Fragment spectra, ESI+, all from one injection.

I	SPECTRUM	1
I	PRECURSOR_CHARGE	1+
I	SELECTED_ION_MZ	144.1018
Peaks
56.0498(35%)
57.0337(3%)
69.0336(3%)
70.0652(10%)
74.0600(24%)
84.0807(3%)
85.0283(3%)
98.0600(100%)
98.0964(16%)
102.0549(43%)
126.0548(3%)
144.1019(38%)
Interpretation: Composition C7H14NO2+; not identified further. Observed at 205 s.
Assigned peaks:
  m/z 56.0498 C3H6N+ (C4H8O2 lost)
  m/z 70.0652 C4H8N+ (C3H6O2 lost)
  m/z 74.0600 C3H8NO+ (C4H6O lost)
  m/z 98.0600 C5H8NO+ (C2H6O lost)
  m/z 98.0964 C6H12N+ (CH2O2 lost)
  m/z 102.0549 C4H8NO2+ (C3H6 lost)
  m/z 144.1019 C7H14NO2+ (precursor)

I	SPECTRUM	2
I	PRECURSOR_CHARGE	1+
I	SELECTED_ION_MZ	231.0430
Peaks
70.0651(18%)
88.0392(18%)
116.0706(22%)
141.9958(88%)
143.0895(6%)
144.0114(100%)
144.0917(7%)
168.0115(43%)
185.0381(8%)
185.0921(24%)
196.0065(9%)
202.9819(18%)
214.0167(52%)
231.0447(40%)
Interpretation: C8H11N2O4S+; most likely C8H10N2O4S as [M+H]+. No structure assigned. Class: Carboxylic acids and derivatives. Observed at 195 s.
Assigned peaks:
  m/z 70.0651 C4H8N+
  m/z 88.0392 C3H6NO2+
  m/z 116.0706 C5H10NO2+
  m/z 141.9958 C5H4NO2S+ (C3H7NO2 lost)
  m/z 144.0114 C5H6NO2S+ (C3H5NO2 lost)
  m/z 168.0115 C7H6NO2S+ (CH5NO2 lost)
  m/z 185.0381 C7H9N2O2S+ (CH2O2 lost)
  m/z 196.0065 C8H6NO3S+ (H2O + NH3 lost)
  m/z 214.0167 C8H8NO4S+ (NH3 lost)
  m/z 231.0447 C8H11N2O4S+ (precursor)

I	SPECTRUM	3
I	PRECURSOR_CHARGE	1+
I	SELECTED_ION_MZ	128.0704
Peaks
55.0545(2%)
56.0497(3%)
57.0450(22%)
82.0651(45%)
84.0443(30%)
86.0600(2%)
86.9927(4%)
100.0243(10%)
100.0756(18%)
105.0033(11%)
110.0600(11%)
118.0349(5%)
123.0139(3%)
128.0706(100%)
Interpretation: Composition C6H10NO2+; not identified further. Observed at 189 s.
Assigned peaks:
  m/z 55.0545 C4H7+ (C2H3NO2 lost)
  m/z 56.0497 C3H6N+ (C3H4O2 lost)
  m/z 82.0651 C5H8N+ (CH2O2 lost)
  m/z 84.0443 C4H6NO+ (C2H4O lost)
  m/z 86.0600 C4H8NO+ (C2H2O lost)
  m/z 100.0756 C5H10NO+ (CO lost)
  m/z 110.0600 C6H8NO+ (H2O lost)
  m/z 128.0706 C6H10NO2+ (precursor)

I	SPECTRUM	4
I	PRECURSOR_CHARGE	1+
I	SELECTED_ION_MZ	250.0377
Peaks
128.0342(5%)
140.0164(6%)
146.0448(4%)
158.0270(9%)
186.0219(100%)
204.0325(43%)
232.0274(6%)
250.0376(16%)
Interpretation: Level 3: related to the [M+H]+ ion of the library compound, O=C(O)CCC(NC(CS)C(=O)O)C(=O)O, with -H2 (-2.0157 Da). (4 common, 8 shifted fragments) Likely C8H11NO6S, observed as [M+H]+. Reads as two fewer hydrogens (one more ring or double bond). Treat the relationship as a lead only. Observed at 198 s.
Assigned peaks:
  m/z 128.0342 C5H6NO3+
  m/z 140.0164 C6H6NOS+
  m/z 146.0448 C5H8NO4+
  m/z 158.0270 C6H8NO2S+ (C2H4O4 lost)
  m/z 186.0219 C7H8NO3S+ (CH2O2 + H2O lost)
  m/z 204.0325 C7H10NO4S+ (CH2O2 lost)
  m/z 232.0274 C8H10NO5S+ (H2O lost)
  m/z 250.0376 C8H12NO6S+ (precursor)

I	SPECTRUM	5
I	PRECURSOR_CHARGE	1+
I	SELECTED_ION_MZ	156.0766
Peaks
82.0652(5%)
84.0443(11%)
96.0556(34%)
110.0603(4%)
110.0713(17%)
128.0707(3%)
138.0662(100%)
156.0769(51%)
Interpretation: C6H10N3O2+; most likely C6H9N3O2 as [M+H]+. No structure assigned. Observed at 207 s.
Chance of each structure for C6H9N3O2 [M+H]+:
  0.23 3-(2-amino-1H-imidazol-5-yl)propanoic acid, Nc1ncc(CCC(=O)O)[nH]1
  0.77 none of these
Assigned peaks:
  m/z 82.0652 C5H8N+ (CH2N2O2 lost)
  m/z 84.0443 C4H6NO+ (C2H4N2O lost)
  m/z 96.0556 C4H6N3+ (C2H4O2 lost)
  m/z 110.0713 C5H8N3+ (CH2O2 lost)
  m/z 138.0662 C6H8N3O+ (H2O lost)
  m/z 156.0769 C6H10N3O2+ (precursor)

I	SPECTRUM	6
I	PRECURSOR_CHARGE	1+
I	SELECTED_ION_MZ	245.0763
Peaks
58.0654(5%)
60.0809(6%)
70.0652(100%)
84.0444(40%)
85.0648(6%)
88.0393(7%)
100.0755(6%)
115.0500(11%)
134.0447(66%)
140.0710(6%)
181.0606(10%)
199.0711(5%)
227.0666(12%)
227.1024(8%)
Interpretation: C9H13N2O6+; most likely C9H12N2O6 as [M+H]+. No structure assigned. Observed at 185 s.
Chance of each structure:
  0.50 PyroGlu-Asp, O=C(O)CC(NC(=O)C1CCC(=O)N1)C(=O)O as [M+H]+
  0.04 NC(CCC(=O)O)C(=O)NC(CC(=O)O)C(=O)O as [M+H-H2O]+
  0.46 none of these
Assigned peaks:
  m/z 58.0654 C3H8N+
  m/z 60.0809 C3H10N+
  m/z 70.0652 C4H8N+
  m/z 84.0444 C4H6NO+
  m/z 85.0648 C5H9O+
  m/z 88.0393 C3H6NO2+
  m/z 100.0755 C5H10NO+
  m/z 115.0500 C4H7N2O2+
  m/z 134.0447 C4H8NO4+
  m/z 140.0710 C7H10NO2+
  m/z 181.0606 C8H9N2O3+ (CH2O2 + H2O lost)
  m/z 199.0711 C8H11N2O4+ (CH2O2 lost)
  m/z 227.0666 C9H11N2O5+ (H2O lost)

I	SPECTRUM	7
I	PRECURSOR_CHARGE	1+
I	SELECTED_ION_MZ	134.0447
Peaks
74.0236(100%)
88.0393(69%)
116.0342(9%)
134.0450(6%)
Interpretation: Composition C4H8NO4+; not identified further. Class: Carboxylic acids and derivatives. Observed at 186 s.
Assigned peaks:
  m/z 74.0236 C2H4NO2+ (C2H4O2 lost)
  m/z 88.0393 C3H6NO2+ (CH2O2 lost)
  m/z 116.0342 C4H6NO3+ (H2O lost)
  m/z 134.0450 C4H8NO4+ (precursor)

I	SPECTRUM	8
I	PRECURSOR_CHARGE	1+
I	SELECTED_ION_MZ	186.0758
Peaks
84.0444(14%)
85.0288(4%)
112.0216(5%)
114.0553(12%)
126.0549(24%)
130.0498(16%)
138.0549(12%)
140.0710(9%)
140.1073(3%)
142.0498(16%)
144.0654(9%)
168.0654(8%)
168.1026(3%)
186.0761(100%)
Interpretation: Composition C8H12NO4+; not identified further. Class: Carboxylic acids and derivatives. Observed at 184 s.
Assigned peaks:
  m/z 84.0444 C4H6NO+
  m/z 85.0288 C4H5O2+
  m/z 114.0553 C5H8NO2+ (C3H4O2 lost)
  m/z 126.0549 C6H8NO2+ (C2H4O2 lost)
  m/z 130.0498 C5H8NO3+ (C3H4O lost)
  m/z 138.0549 C7H8NO2+ (CH4O2 lost)
  m/z 140.0710 C7H10NO2+ (CH2O2 lost)
  m/z 142.0498 C6H8NO3+ (C2H4O lost)
  m/z 144.0654 C6H10NO3+ (C2H2O lost)
  m/z 168.0654 C8H10NO3+ (H2O lost)
  m/z 186.0761 C8H12NO4+ (precursor)

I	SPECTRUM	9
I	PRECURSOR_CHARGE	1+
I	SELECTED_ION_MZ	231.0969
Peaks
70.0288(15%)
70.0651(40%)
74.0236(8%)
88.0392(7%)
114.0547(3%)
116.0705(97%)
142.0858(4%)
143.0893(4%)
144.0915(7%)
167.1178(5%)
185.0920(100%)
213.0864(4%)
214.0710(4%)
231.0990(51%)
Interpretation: C9H15N2O5+; most likely C9H14N2O5 as [M+H]+. No structure assigned. Class: Carboxylic acids and derivatives. Observed at 183 s.
Chance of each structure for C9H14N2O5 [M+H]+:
  0.16 Aspartyl-proline, NC(CC(=O)O)C(=O)N1CCCC1C(=O)O
  0.11 NC(CC(=O)N1CCCC1C(=O)O)C(=O)O (in silico)
  0.73 none of these
Assigned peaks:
  m/z 70.0288 C3H4NO+
  m/z 70.0651 C4H8N+
  m/z 74.0236 C2H4NO2+
  m/z 88.0392 C3H6NO2+
  m/z 116.0705 C5H10NO2+
  m/z 185.0920 C8H13N2O3+ (CH2O2 lost)
  m/z 213.0864 C9H13N2O4+ (H2O lost)
  m/z 231.0990 C9H15N2O5+ (precursor)

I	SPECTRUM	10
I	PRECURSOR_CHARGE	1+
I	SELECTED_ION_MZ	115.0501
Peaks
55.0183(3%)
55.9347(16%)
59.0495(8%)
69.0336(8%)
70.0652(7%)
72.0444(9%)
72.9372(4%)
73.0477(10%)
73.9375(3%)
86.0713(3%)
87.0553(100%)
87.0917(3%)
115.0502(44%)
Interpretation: C4H7N2O2+; most likely C4H6N2O2 as [M+H]+. No structure assigned. Observed at 205 s.
Chance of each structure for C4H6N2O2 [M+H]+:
  0.06 2,5-Diketopiperazine, OC1=NCC(O)=NC1
  0.06 Dioxy-creatinine, CN1CC(O)=NC1=O
  0.88 none of these
Assigned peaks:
  m/z 59.0495 C3H7O+ (CN2O lost)
  m/z 72.0444 C3H6NO+ (HNCO lost)
  m/z 87.0553 C3H7N2O+ (CO lost)
  m/z 115.0502 C4H7N2O2+ (precursor)

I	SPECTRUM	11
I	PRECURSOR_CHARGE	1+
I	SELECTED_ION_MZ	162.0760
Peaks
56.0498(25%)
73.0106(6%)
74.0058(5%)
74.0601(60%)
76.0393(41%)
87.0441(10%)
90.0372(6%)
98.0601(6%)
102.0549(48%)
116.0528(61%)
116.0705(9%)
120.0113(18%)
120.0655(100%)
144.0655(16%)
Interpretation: C6H12NO4+; most likely C6H11NO4 as [M+H]+. No structure assigned. Class: Carboxylic acids and derivatives. Observed at 205 s.
Chance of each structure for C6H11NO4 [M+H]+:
  0.26 N-acetyl-threonine, CC(=O)NC(C(=O)O)C(C)O
  0.74 none of these
Assigned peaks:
  m/z 56.0498 C3H6N+
  m/z 74.0601 C3H8NO+ (C3H4O3 lost)
  m/z 76.0393 C2H6NO2+ (C4H6O2 lost)
  m/z 87.0441 C4H7O2+ (C2H5NO2 lost)
  m/z 98.0601 C5H8NO+ (CH2O2 + H2O lost)
  m/z 102.0549 C4H8NO2+ (C2H4O2 lost)
  m/z 116.0705 C5H10NO2+ (CH2O2 lost)
  m/z 120.0655 C4H10NO3+ (C2H2O lost)
  m/z 144.0655 C6H10NO3+ (H2O lost)

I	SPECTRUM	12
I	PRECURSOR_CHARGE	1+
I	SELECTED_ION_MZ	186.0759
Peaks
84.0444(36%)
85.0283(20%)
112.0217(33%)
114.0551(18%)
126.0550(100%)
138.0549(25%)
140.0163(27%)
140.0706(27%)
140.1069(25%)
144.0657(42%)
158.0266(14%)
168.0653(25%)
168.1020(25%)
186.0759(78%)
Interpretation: Composition C8H12NO4+; not identified further. Observed at 207 s.
Assigned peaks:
  m/z 84.0444 C4H6NO+
  m/z 85.0283 C4H5O2+
  m/z 114.0551 C5H8NO2+ (C3H4O2 lost)
  m/z 126.0550 C6H8NO2+ (C2H4O2 lost)
  m/z 138.0549 C7H8NO2+ (CH4O2 lost)
  m/z 140.0706 C7H10NO2+ (CH2O2 lost)
  m/z 144.0657 C6H10NO3+ (C2H2O lost)
  m/z 168.0653 C8H10NO3+ (H2O lost)
  m/z 186.0759 C8H12NO4+ (precursor)

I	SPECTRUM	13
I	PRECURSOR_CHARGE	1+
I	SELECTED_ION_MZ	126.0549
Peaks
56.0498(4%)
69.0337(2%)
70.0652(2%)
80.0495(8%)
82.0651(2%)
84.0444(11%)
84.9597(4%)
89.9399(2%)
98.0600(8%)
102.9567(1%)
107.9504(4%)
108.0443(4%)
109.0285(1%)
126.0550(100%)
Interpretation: Composition C6H8NO2+; not identified further. Possibly formed in the source. Observed at 195 s.
Assigned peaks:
  m/z 56.0498 C3H6N+ (C3H2O2 lost)
  m/z 69.0337 C4H5O+ (C2H3NO lost)
  m/z 70.0652 C4H8N+ (C2O2 lost)
  m/z 80.0495 C5H6N+ (CH2O2 lost)
  m/z 82.0651 C5H8N+ (CO2 lost)
  m/z 84.0444 C4H6NO+ (C2H2O lost)
  m/z 98.0600 C5H8NO+ (CO lost)
  m/z 108.0443 C6H6NO+ (H2O lost)
  m/z 109.0285 C6H5O2+ (NH3 lost)
  m/z 126.0550 C6H8NO2+ (precursor)

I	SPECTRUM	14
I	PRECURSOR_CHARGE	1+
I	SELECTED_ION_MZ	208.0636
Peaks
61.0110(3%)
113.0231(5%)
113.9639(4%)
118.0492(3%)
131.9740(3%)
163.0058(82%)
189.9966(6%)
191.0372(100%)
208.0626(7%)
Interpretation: Composition C7H14NO4S+; not identified further. This ion alone may not settle the call. Observed at 201 s.
Assigned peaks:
  m/z 113.0231 C5H5O3+ (C2H9NOS lost)
  m/z 163.0058 C5H7O4S+ (C2H7N lost)
  m/z 191.0372 C7H11O4S+ (NH3 lost)
  m/z 208.0626 C7H14NO4S+ (precursor)

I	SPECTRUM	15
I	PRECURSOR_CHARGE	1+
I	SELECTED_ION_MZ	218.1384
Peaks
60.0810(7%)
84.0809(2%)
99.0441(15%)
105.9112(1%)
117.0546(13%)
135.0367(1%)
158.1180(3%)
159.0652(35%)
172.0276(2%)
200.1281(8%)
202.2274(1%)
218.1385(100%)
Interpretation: Composition C10H20NO4+; not identified further. Observed at 196 s.
Assigned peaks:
  m/z 60.0810 C3H10N+
  m/z 84.0809 C5H10N+
  m/z 99.0441 C5H7O2+
  m/z 117.0546 C5H9O3+
  m/z 158.1180 C8H16NO2+ (C2H4O2 lost)
  m/z 159.0652 C7H11O4+ (C3H9N lost)
  m/z 200.1281 C10H18NO3+ (H2O lost)
  m/z 218.1385 C10H20NO4+ (precursor)

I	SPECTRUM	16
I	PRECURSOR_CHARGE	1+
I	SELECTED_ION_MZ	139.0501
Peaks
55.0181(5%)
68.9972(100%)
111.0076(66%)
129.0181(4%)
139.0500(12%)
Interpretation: C6H7N2O2+; most likely C6H6N2O2 as [M+H]+. No structure assigned. Observed at 202 s.
Chance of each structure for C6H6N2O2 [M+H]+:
  0.10 2-aminonicotinic acid, Nc1ncccc1C(=O)O
  0.10 Urocanic acid, O=C(O)C=Cc1cnc[nH]1
  0.04 2-methanimidoyl-1H-pyrrole-3-carboxylic acid, N=Cc1[nH]ccc1C(=O)O
  0.04 1H-diazepine-4-carboxylic acid, O=C(O)C1=CC=CNN=C1
  0.04 1H-1,4-diazepine-6-carboxylic acid, O=C(O)C1=CNC=CN=C1
  0.68 none of these
Assigned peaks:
  m/z 55.0181 C3H3O+ (C3H4N2O lost)
  m/z 68.9972 C3HO2+ (C3H6N2 lost)
  m/z 139.0500 C6H7N2O2+ (precursor)

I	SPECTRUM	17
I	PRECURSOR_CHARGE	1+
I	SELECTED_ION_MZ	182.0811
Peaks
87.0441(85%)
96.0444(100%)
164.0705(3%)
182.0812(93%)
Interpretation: Composition C9H12NO3+; not identified further. Observed at 207 s.
Chance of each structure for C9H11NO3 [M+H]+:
  0.37 4-(4-oxo-1-pyridinyl)butanoic acid, O=C(O)CCCn1ccc(=O)cc1
  0.03 O=C([O-])CCC[n+]1cccc(O)c1 (in silico)
  0.60 none of these
Assigned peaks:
  m/z 87.0441 C4H7O2+ (C5H5NO lost)
  m/z 96.0444 C5H6NO+ (C4H6O2 lost)
  m/z 182.0812 C9H12NO3+ (precursor)

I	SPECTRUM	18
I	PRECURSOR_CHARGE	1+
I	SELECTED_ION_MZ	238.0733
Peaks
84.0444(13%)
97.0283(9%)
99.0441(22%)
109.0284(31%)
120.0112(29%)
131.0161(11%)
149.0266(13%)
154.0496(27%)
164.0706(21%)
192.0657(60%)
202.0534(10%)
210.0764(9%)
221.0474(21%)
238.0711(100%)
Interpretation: Composition C11H12NO5+; not identified further. Observed at 192 s.
Assigned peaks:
  m/z 84.0444 C4H6NO+
  m/z 97.0283 C5H5O2+
  m/z 99.0441 C5H7O2+
  m/z 109.0284 C6H5O2+
  m/z 154.0496 C7H8NO3+ (C4H4O2 lost)
  m/z 164.0706 C9H10NO2+ (C2H2O3 lost)
  m/z 192.0657 C10H10NO3+ (CH2O2 lost)
  m/z 210.0764 C10H12NO4+ (CO lost)
  m/z 238.0711 C11H12NO5+ (precursor)

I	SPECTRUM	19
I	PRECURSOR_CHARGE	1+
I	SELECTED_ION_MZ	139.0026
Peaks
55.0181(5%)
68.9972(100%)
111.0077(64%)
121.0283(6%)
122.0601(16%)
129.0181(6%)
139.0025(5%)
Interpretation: Composition C6H3O4+; not identified further. Observed at 198 s.
Chance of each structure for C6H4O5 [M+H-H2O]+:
  0.05 2-hydroxy-6-oxopyran-4-carboxylic acid, O=C(O)c1cc(O)oc(=O)c1
  0.05 4-hydroxy-6-oxopyran-3-carboxylic acid, O=C(O)c1coc(=O)cc1O
  0.04 4-hydroxy-6-oxopyran-2-carboxylic acid, O=C(O)c1cc(O)cc(=O)o1
  0.86 none of these
Assigned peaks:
  m/z 55.0181 C3H3O+ (C3O3 lost)
  m/z 68.9972 C3HO2+ (C3H2O2 lost)
  m/z 111.0077 C5H3O3+ (CO lost)
  m/z 139.0025 C6H3O4+ (precursor)

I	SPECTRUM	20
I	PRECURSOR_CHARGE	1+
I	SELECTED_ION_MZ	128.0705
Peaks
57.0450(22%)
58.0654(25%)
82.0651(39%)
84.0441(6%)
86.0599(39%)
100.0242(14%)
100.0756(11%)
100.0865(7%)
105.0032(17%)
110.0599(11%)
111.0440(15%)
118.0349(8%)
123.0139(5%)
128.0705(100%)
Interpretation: Composition C6H10NO2+; not identified further. Observed at 204 s.
Assigned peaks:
  m/z 58.0654 C3H8N+ (C3H2O2 lost)
  m/z 82.0651 C5H8N+ (CH2O2 lost)
  m/z 84.0441 C4H6NO+ (C2H4O lost)
  m/z 86.0599 C4H8NO+ (C2H2O lost)
  m/z 100.0756 C5H10NO+ (CO lost)
  m/z 110.0599 C6H8NO+ (H2O lost)
  m/z 111.0440 C6H7O2+ (NH3 lost)
  m/z 128.0705 C6H10NO2+ (precursor)

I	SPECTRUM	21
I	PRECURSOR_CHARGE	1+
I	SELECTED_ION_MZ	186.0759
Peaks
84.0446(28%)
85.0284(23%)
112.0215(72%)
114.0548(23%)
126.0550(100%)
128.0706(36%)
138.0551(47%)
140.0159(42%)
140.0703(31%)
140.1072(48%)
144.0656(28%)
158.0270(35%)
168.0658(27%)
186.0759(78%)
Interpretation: Composition C8H12NO4+; not identified further. Observed at 201 s.
Assigned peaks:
  m/z 84.0446 C4H6NO+
  m/z 85.0284 C4H5O2+
  m/z 114.0548 C5H8NO2+ (C3H4O2 lost)
  m/z 126.0550 C6H8NO2+ (C2H4O2 lost)
  m/z 128.0706 C6H10NO2+ (C2H2O2 lost)
  m/z 138.0551 C7H8NO2+ (CH4O2 lost)
  m/z 140.0703 C7H10NO2+ (CH2O2 lost)
  m/z 144.0656 C6H10NO3+ (C2H2O lost)
  m/z 168.0658 C8H10NO3+ (H2O lost)
  m/z 186.0759 C8H12NO4+ (precursor)

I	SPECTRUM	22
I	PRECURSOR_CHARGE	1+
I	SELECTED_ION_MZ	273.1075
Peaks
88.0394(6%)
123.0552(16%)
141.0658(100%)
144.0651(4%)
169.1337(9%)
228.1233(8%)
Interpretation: C11H17N2O6+; most likely C11H16N2O6 as [M+H]+. No structure assigned. Observed at 185 s.
Assigned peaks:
  m/z 88.0394 C3H6NO2+
  m/z 123.0552 C6H7N2O+
  m/z 141.0658 C6H9N2O2+

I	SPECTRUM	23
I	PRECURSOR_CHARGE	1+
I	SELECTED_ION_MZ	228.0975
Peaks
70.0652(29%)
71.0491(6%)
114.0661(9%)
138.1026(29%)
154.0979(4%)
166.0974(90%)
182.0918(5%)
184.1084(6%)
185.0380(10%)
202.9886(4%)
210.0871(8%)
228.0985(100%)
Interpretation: C9H14N3O4+; most likely C9H13N3O4 as [M+H]+. No structure assigned. Observed at 185 s.
Assigned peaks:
  m/z 70.0652 C4H8N+
  m/z 71.0491 C4H7O+
  m/z 114.0661 C4H8N3O+
  m/z 138.1026 C7H12N3+ (C2H2O4 lost)
  m/z 154.0979 C7H12N3O+ (C2H2O3 lost)
  m/z 166.0974 C8H12N3O+ (CH2O3 lost)
  m/z 182.0918 C8H12N3O2+ (CH2O2 lost)
  m/z 184.1084 C8H14N3O2+ (CO2 lost)
  m/z 210.0871 C9H12N3O3+ (H2O lost)
  m/z 228.0985 C9H14N3O4+ (precursor)

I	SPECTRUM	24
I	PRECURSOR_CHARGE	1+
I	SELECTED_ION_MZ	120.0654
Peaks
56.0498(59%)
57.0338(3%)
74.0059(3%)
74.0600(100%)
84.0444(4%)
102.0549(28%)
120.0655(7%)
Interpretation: Composition C4H10NO3+; not identified further. Class: Carboxylic acids and derivatives. Observed at 204 s.
Assigned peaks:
  m/z 56.0498 C3H6N+ (CH2O2 + H2O lost)
  m/z 74.0600 C3H8NO+ (CH2O2 lost)
  m/z 84.0444 C4H6NO+ (2 H2O lost)
  m/z 102.0549 C4H8NO2+ (H2O lost)
  m/z 120.0655 C4H10NO3+ (precursor)

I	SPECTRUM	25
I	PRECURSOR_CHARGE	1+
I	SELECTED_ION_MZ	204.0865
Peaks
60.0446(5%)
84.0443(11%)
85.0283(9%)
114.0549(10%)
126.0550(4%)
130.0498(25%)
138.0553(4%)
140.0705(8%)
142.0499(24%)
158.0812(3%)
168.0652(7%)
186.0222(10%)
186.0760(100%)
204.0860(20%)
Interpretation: Composition C8H14NO5+; not identified further. Class: Carboxylic acids and derivatives. Observed at 183 s.
Assigned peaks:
  m/z 60.0446 C2H6NO+
  m/z 84.0443 C4H6NO+
  m/z 85.0283 C4H5O2+
  m/z 114.0549 C5H8NO2+ (C3H6O3 lost)
  m/z 126.0550 C6H8NO2+ (C2H6O3 lost)
  m/z 130.0498 C5H8NO3+ (C3H6O2 lost)
  m/z 138.0553 C7H8NO2+ (CH6O3 lost)
  m/z 140.0705 C7H10NO2+ (CH2O2 + H2O lost)
  m/z 142.0499 C6H8NO3+ (C2H6O2 lost)
  m/z 168.0652 C8H10NO3+ (2 H2O lost)
  m/z 186.0760 C8H12NO4+ (H2O lost)
  m/z 204.0860 C8H14NO5+ (precursor)

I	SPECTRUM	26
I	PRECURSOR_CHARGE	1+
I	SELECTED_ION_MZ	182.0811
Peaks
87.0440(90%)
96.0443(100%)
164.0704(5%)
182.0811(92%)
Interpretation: Composition C9H12NO3+; not identified further. Observed at 200 s.
Chance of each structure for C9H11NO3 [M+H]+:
  0.37 4-(4-oxo-1-pyridinyl)butanoic acid, O=C(O)CCCn1ccc(=O)cc1
  0.03 O=C([O-])CCC[n+]1cccc(O)c1 (in silico)
  0.60 none of these
Assigned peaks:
  m/z 87.0440 C4H7O2+ (C5H5NO lost)
  m/z 96.0443 C5H6NO+ (C4H6O2 lost)
  m/z 164.0704 C9H10NO2+ (H2O lost)
  m/z 182.0811 C9H12NO3+ (precursor)

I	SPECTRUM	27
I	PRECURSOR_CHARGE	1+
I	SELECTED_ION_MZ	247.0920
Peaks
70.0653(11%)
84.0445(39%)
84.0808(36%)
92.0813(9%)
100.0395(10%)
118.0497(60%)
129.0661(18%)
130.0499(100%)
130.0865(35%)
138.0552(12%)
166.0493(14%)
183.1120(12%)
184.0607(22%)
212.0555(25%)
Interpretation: C9H15N2O6+; most likely C9H14N2O6 as [M+H]+. No structure assigned. Class: Carboxylic acids and derivatives. Observed at 184 s.
Chance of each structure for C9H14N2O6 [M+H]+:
  0.43 succinylglutamine, NC(=O)CCC(NC(=O)CCC(=O)O)C(=O)O
  0.08 2-[(4-amino-4-oxobutanoyl)amino]pentanedioic acid, NC(=O)CCC(=O)NC(CCC(=O)O)C(=O)O
  0.49 none of these
Assigned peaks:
  m/z 70.0653 C4H8N+
  m/z 84.0445 C4H6NO+
  m/z 84.0808 C5H10N+
  m/z 100.0395 C4H6NO2+
  m/z 118.0497 C4H8NO3+
  m/z 129.0661 C5H9N2O2+
  m/z 130.0499 C5H8NO3+
  m/z 130.0865 C6H12NO2+
  m/z 138.0552 C7H8NO2+
  m/z 166.0493 C8H8NO3+ (CH7NO3 lost)
  m/z 184.0607 C8H10NO4+ (CH5NO2 lost)
  m/z 212.0555 C9H10NO5+ (H2O + NH3 lost)

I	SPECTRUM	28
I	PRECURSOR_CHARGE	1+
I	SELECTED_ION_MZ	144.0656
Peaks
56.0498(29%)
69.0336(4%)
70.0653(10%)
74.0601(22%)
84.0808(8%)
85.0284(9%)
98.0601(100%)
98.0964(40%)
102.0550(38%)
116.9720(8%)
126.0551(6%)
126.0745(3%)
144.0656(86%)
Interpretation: Composition C6H10NO3+; not identified further. Class: Carboxylic acids and derivatives. Observed at 209 s.
Assigned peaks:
  m/z 56.0498 C3H6N+ (C3H4O3 lost)
  m/z 69.0336 C4H5O+ (C2H5NO2 lost)
  m/z 70.0653 C4H8N+ (C2H2O3 lost)
  m/z 74.0601 C3H8NO+ (C3H2O2 lost)
  m/z 85.0284 C4H5O2+ (C2H5NO lost)
  m/z 98.0601 C5H8NO+ (CH2O2 lost)
  m/z 102.0550 C4H8NO2+ (C2H2O lost)
  m/z 126.0551 C6H8NO2+ (H2O lost)
  m/z 144.0656 C6H10NO3+ (precursor)

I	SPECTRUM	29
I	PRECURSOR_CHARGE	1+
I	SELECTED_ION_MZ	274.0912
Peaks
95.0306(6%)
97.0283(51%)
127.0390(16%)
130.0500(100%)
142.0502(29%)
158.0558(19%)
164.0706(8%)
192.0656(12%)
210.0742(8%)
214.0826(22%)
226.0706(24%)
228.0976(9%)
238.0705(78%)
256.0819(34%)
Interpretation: Composition C11H16NO7+; not identified further. Class: Carboxylic acids and derivatives. Observed at 197 s.
Chance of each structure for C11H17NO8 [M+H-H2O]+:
  0.12 N-Fructosyl pyroglutamate, O=C(O)C1CCC(=O)N1CC1(O)OC(CO)C(O)C1O
  0.07 O=C(O)C1CCC(=O)N1CC1(O)OCC(O)C(O)C1O
  0.04 O=C(CN1C(=O)CCC1C(=O)O)C(O)C(O)C(O)CO
  0.77 none of these
Assigned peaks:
  m/z 97.0283 C5H5O2+
  m/z 127.0390 C6H7O3+
  m/z 130.0500 C5H8NO3+
  m/z 142.0502 C6H8NO3+
  m/z 164.0706 C9H10NO2+
  m/z 192.0656 C10H10NO3+ (CH6O4 lost)
  m/z 214.0826 C10H14O5+•
  m/z 226.0706 C10H12NO5+ (CH4O2 lost)
  m/z 238.0705 C11H12NO5+ (2 H2O lost)
  m/z 256.0819 C11H14NO6+ (H2O lost)

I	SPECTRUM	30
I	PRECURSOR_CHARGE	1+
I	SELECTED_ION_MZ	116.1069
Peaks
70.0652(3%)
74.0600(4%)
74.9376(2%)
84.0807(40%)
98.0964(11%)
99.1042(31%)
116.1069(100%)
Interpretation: Composition C6H14NO+; not identified further. Observed at 208 s.
Assigned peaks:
  m/z 70.0652 C4H8N+ (C2H6O lost)
  m/z 74.0600 C3H8NO+ (C3H6 lost)
  m/z 84.0807 C5H10N+ (CH4O lost)
  m/z 98.0964 C6H12N+ (H2O lost)
  m/z 116.1069 C6H14NO+ (precursor)

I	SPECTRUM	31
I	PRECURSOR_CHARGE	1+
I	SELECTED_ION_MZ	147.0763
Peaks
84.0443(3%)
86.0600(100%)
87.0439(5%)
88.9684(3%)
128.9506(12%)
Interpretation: C5H11N2O3+; most likely C5H10N2O3 as [M+H]+. No structure assigned. Class: Carboxylic acids and derivatives. Observed at 204 s.
Assigned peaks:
  m/z 86.0600 C4H8NO+ (CH3NO2 lost)
  m/z 87.0439 C4H7O2+ (CH4N2O lost)

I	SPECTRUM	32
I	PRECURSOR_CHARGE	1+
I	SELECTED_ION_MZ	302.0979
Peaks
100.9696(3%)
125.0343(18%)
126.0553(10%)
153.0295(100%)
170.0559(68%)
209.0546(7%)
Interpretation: C11H16N3O7+; most likely C11H15N3O7 as [M+H]+. No structure assigned. Class: Pyrimidine nucleosides. Observed at 199 s.
Chance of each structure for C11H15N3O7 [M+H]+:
  0.50 5-Carbamoylmethyl uridine, NC(=O)Cc1cn(C2OC(CO)C(O)C2O)c(=O)[nH]c1=O
  0.50 none of these
Assigned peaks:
  m/z 125.0343 C5H5N2O2+
  m/z 126.0553 C6H8NO2+
  m/z 153.0295 C6H5N2O3+
  m/z 170.0559 C6H8N3O3+
  m/z 209.0546 C9H9N2O4+ (C2H7NO3 lost)

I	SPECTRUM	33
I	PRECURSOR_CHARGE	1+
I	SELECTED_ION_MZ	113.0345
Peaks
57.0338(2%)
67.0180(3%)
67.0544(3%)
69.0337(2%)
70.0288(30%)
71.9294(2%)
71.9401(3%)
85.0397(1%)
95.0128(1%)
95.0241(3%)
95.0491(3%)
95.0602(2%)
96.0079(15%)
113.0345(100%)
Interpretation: Formula C4H4N2O2, ion [M+H]+. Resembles Uracil (O=c1cc[nH]c(=O)[nH]1) but not peak for peak; possibly an isomer. Compound class: Diazines. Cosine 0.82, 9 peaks. Observed at 194 s.
Assigned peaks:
  m/z 70.0288 C3H4NO+ (HNCO lost)
  m/z 95.0241 C4H3N2O+ (H2O lost)
  m/z 96.0079 C4H2NO2+ (NH3 lost)
  m/z 113.0345 C4H5N2O2+ (precursor)

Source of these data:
Source: Homo sapiens
Sample: material: urine; method: LC-MS/MS positive, data-dependent MS2 setting IE1; treatment: smokers
Dataset: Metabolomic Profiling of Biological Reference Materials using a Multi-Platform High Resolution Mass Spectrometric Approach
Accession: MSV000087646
